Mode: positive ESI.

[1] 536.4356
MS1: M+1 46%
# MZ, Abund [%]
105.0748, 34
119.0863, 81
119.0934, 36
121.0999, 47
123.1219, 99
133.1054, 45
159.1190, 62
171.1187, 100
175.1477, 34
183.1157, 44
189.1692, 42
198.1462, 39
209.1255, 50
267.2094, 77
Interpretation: Not annotated. Elutes at 470 s. Energy setting: 20.

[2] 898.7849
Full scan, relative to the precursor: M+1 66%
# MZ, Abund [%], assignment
261.2213, 35, C18H29O+
267.2660, 15, C18H35O+
597.4873, 91, C39H65O4+
598.4834, 40, C38H64NO4+
598.5099, 12, C35H68NO6+
599.4902, 18, 
601.4742, 16, 
601.5187, 64, C39H69O4+
602.5322, 33, C35H72NO6+
603.5292, 100, C39H71O4+
604.5339, 33, 
881.7455, 29, 
882.7637, 12, 
898.7960, 52, C57H104NO6+ (precursor)
Interpretation: Ion formula C57H104NO6+; adduct and structure open. (p = 0.99). Elutes at 501 s. Energy setting: 20.

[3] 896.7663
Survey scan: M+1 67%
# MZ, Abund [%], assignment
135.1128, 5, 
259.1951, 6, 
261.2214, 25, C18H29O+
595.4286, 6, 
595.4732, 52, C39H63O4+
596.4570, 14, 
596.4835, 19, C35H66NO6+
601.5187, 100, C39H69O4+
602.4970, 12, 
602.5214, 35, 
603.5272, 9, 
879.7460, 12, C57H99O6+ (NH3 lost)
880.7435, 6, C56H98NO6+ (CH4 lost)
896.7616, 27, C57H102NO6+ (precursor)
Interpretation: [M+NH4]+ of TG 54:6, C57H98O6 (rule-based lipid annotation). Elutes at 484 s. Energy setting: 20.

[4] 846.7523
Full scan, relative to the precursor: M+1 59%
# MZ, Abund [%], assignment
109.1030, 2, 
239.2355, 5, C16H31O+
243.2133, 4, C18H27+
261.2218, 16, C18H29O+
262.2250, 3, 
313.2732, 3, 
317.2548, 3, 
551.5062, 40, C35H67O4+
552.5071, 19, 
573.4888, 100, C37H65O4+
574.4877, 48, C36H64NO4+
575.4915, 9, 
829.7340, 3, 
846.7568, 16, C53H100NO6+ (precursor)
Interpretation: Ion formula C53H100NO6+; adduct and structure open. Likely class: Glycerolipids. (p = 1.00). Elutes at 490 s. Energy setting: 20.

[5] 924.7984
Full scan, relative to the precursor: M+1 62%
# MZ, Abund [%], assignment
261.2231, 17, C18H29O+
305.2720, 15, 
317.2419, 11, 
369.3321, 10, 
595.4593, 59, 
595.4850, 35, 
596.4626, 20, 
629.5361, 100, 
629.5565, 50, 
630.5532, 78, 
907.7575, 11, 
908.7914, 28, 
909.7637, 10, 
924.7878, 34, 
Interpretation: Ion formula C59H106NO6+; adduct and structure open. (p = 0.93). Elutes at 490 s. Energy setting: 20.

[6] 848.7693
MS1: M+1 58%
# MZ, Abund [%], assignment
137.1323, 2, 
263.2386, 9, C18H31O+
551.5064, 40, C35H67O4+
552.4955, 15, C34H66NO4+
552.5181, 7, 
575.5018, 100, C37H67O4+
576.5057, 45, 
577.4951, 5, 
577.5236, 6, C37H69O4+
848.7653, 26, C53H102NO6+ (precursor)
Interpretation: triacylglycerol; TG 50:2; C53H98O6; [M+NH4]+. Elutes at 508 s. Energy setting: 20.

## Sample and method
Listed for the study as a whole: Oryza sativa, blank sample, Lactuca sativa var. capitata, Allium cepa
Acquired on: Waters Xevo G2 Q-Tof
Run details: organism: Cucurbita pepo var. melopepo; tissue: pericarp
Study: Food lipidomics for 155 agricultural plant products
